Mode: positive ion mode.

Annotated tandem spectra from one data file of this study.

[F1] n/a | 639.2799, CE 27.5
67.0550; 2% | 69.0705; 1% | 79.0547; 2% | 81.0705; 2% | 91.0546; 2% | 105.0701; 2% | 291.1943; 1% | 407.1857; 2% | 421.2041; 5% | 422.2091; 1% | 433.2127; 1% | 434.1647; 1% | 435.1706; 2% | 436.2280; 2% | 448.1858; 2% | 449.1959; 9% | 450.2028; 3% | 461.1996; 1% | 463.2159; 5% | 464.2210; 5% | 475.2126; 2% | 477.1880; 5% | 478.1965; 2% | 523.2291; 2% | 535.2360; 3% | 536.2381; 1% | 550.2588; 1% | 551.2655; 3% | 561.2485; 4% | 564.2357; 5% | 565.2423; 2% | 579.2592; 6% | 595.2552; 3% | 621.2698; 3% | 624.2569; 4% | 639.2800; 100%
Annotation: Ion C36H39N4O7+, likely [M+H]+ of C36H38N4O7; structure open. Class: Tetrapyrroles and derivatives. Confidence 0.94.
Assigned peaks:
- m/z 67.0550 C5H7+
- m/z 69.0705 C5H9+
- m/z 79.0547 C6H7+
- m/z 81.0705 C6H9+
- m/z 91.0546 C7H7+
- m/z 105.0701 C8H9+
- m/z 291.1943 C16H25N3O2+•
- m/z 433.2127 C26H29N2O4+
- m/z 435.1706 C28H23N2O3+
- m/z 436.2280 C30H30NO2+
- m/z 448.1858 C25H26N3O5+ loss of C11H13NO2
- m/z 450.2028 C25H28N3O5+ loss of C11H11NO2
- m/z 461.1996 C31H27NO3+•
- m/z 463.2159 C34H27N2+ loss of C2H12N2O7
- m/z 477.1880 C26H27N3O6+•
- m/z 478.1965 C26H28N3O6+ loss of C10H11NO
- m/z 550.2588 C35H36NO5+ loss of CH3N3O2
- m/z 551.2655 C33H35N4O4+ loss of C3H4O3
- m/z 561.2485 C34H33N4O4+ loss of C2H6O3
- m/z 564.2357 C33H32N4O5+•
- m/z 579.2592 C34H35N4O5+ loss of C2H4O2
- m/z 595.2552 C34H35N4O6+ loss of C2H4O
- m/z 621.2698 C36H37N4O6+ loss of H2O
- m/z 624.2569 C35H36N4O7+•
- m/z 639.2800 precursor

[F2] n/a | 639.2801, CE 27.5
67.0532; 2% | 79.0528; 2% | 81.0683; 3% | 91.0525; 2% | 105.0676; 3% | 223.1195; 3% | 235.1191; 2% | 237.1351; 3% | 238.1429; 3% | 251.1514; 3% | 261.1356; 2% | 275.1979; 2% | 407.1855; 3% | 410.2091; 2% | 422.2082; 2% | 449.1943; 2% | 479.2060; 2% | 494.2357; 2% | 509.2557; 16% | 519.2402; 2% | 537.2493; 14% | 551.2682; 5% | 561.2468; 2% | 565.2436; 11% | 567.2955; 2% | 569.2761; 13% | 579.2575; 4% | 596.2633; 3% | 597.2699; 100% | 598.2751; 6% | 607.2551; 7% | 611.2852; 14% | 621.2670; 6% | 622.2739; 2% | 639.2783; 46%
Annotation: The ion is C36H39N4O7+. Class: Tetrapyrroles and derivatives. Confidence 0.94.
Assigned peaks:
- m/z 537.2493 C32H33N4O4+ loss of C4H6O3
- m/z 565.2436 C33H33N4O5+ loss of C3H6O2
- m/z 569.2761 C33H37N4O5+ loss of C3H2O2
- m/z 597.2699 C34H37N4O6+ loss of C2H2O
- m/z 607.2551 C35H35N4O6+ loss of CH4O
- m/z 611.2852 C35H39N4O6+ loss of CO
- m/z 639.2783 precursor

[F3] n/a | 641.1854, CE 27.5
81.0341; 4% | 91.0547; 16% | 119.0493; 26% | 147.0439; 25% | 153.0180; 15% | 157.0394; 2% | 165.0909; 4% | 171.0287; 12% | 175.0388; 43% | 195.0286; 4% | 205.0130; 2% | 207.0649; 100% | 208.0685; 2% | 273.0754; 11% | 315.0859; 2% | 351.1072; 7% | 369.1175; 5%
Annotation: Ion C32H33O14+, likely [M+H]+ of C32H32O14; structure open. Confidence 0.94.
Chance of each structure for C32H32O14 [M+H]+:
- COc1cc(C=CC(=O)OCC2OC(Oc3cc(O)c4c(c3)OC(c3ccc(O)cc3)CC4=O)C(O)C(O)C2O)cc(OC)c1O (in silico): 0.12
- COc1cc(C=CC(=O)Oc2cc(O)c3c(c2)OC(c2ccc(OC4OC(CO)C(O)C(O)C4O)cc2)CC3=O)cc(OC)c1O (in silico): 0.08
- other: 0.80
Assigned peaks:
- m/z 81.0341 C5H5O+
- m/z 91.0547 C7H7+
- m/z 119.0493 C8H7O+
- m/z 147.0439 C9H7O2+
- m/z 153.0180 C7H5O4+
- m/z 165.0909 C10H13O2+
- m/z 171.0287 C7H7O5+
- m/z 175.0388 C10H7O3+
- m/z 195.0286 C9H7O5+
- m/z 207.0649 C11H11O4+
- m/z 273.0754 C15H13O5+
- m/z 351.1072 C17H19O8+
- m/z 369.1175 C17H21O9+

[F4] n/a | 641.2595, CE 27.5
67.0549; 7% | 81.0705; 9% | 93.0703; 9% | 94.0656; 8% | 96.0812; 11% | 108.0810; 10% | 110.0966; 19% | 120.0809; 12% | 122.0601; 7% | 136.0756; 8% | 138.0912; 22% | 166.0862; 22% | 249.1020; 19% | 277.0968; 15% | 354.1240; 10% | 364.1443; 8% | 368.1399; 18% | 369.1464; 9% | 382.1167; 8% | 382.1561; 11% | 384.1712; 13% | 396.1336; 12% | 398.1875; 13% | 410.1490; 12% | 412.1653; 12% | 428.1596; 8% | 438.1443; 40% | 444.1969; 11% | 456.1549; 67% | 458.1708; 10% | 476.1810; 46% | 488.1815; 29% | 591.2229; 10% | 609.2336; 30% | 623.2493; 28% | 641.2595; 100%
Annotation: C35H36N4O8, seen as [M+H]+. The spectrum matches Cj-PrB, c1(C)c(C=O)[nH]c(Cc2[nH]c3c(c2C)C(=O)C(C(=O)OC)C3=C2N=C(C=C3NC(=O)C(C=C)=C3C)C(C)=C2CCC(=O)O)c1CCO (MSI level 2).
Assigned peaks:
- m/z 94.0656 C6H8N+
- m/z 96.0812 C6H10N+
- m/z 110.0966 C7H12N+
- m/z 120.0809 C8H10N+
- m/z 122.0601 C7H8NO+
- m/z 136.0756 C8H10NO+ (piece *C=C1NC(=O)C(C=C)=C1C)
- m/z 138.0912 C8H12NO+
- m/z 166.0862 C9H12NO2+ (piece *Cc1[nH]c(C=O)c(C)c1CCO)
- m/z 249.1020 C16H13N2O+
- m/z 277.0968 C17H13N2O2+
- m/z 368.1399 C23H18N3O2+
- m/z 369.1464 C23H19N3O2+•
- m/z 382.1561 C24H20N3O2+
- m/z 384.1712 C24H22N3O2+
- m/z 396.1336 C24H18N3O3+
- m/z 398.1875 C25H24N3O2+
- m/z 410.1490 C25H20N3O3+
- m/z 412.1653 C25H22N3O3+
- m/z 428.1596 C25H22N3O4+
- m/z 438.1443 C26H20N3O4+
- m/z 444.1969 C31H26NO2+ loss of C4H11N3O6
- m/z 456.1549 C26H22N3O5+ loss of C9H15NO3
- m/z 458.1708 C26H24N3O5+ loss of C9H13NO3
- m/z 476.1810 C26H26N3O6+ loss of C9H11NO2
- m/z 488.1815 C27H26N3O6+ loss of C8H11NO2
- m/z 591.2229 C34H31N4O6+ loss of CH6O2
- m/z 609.2336 C34H33N4O7+ loss of CH4O
- m/z 623.2493 C35H35N4O7+ loss of H2O
- m/z 641.2595 precursor

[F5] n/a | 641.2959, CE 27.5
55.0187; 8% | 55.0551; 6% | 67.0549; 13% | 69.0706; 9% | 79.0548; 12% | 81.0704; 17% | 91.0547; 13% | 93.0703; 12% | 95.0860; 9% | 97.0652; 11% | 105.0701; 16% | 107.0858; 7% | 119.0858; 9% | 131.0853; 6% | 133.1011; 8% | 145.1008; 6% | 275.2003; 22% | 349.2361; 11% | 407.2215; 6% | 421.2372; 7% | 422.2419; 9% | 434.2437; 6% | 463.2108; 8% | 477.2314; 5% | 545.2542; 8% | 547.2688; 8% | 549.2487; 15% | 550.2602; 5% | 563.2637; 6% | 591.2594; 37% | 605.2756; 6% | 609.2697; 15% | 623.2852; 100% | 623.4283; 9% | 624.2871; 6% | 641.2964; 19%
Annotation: Ion C36H41N4O7+, likely [M+H]+ of C36H40N4O7; structure open. Class: Tetrapyrroles and derivatives. Confidence 0.98.
Assigned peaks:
- m/z 55.0187 C3H3O+
- m/z 55.0551 C4H7+
- m/z 67.0549 C5H7+
- m/z 69.0706 C5H9+
- m/z 79.0548 C6H7+
- m/z 81.0704 C6H9+
- m/z 91.0547 C7H7+
- m/z 93.0703 C7H9+
- m/z 95.0860 C7H11+
- m/z 97.0652 C6H9O+
- m/z 105.0701 C8H9+
- m/z 107.0858 C8H11+
- m/z 119.0858 C9H11+
- m/z 131.0853 C10H11+
- m/z 133.1011 C10H13+
- m/z 145.1008 C11H13+
- m/z 275.2003 C18H27O2+
- m/z 349.2361 C19H31N3O3+•
- m/z 407.2215 C26H31O4+
- m/z 421.2372 C27H33O4+
- m/z 434.2437 C26H32N3O3+
- m/z 463.2108 C28H31O6+ loss of C8H10N4O
- m/z 477.2314 C35H29N2+ loss of CH12N2O7
- m/z 549.2487 C33H33N4O4+ loss of C3H8O3
- m/z 550.2602 C35H36NO5+ loss of CH5N3O2
- m/z 591.2594 C35H35N4O5+ loss of CH6O2
- m/z 605.2756 C36H37N4O5+ loss of 2 H2O
- m/z 609.2697 C35H37N4O6+ loss of CH4O
- m/z 623.2852 C36H39N4O6+ loss of H2O
- m/z 641.2964 precursor
